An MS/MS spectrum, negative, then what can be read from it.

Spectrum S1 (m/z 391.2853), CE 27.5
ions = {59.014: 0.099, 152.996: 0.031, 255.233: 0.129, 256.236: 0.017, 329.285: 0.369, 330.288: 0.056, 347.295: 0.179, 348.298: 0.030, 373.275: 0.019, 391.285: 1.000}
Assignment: Likely formula C24H40O4 ([M-H]-, ion C24H39O4-).
Annotated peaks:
59.014 C2H3O2-
255.233 C16H31O2-
329.285 C23H37O-
373.275 C24H37O3-
391.285 C24H39O4- precursor

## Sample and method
Species named by the depositors: Adiantum capillus-veneris
Mass spectrometer: Q Exactive
Data set: Reference metabolome of Adiantum capillus-veneris, several tissues, redundant spectra removed
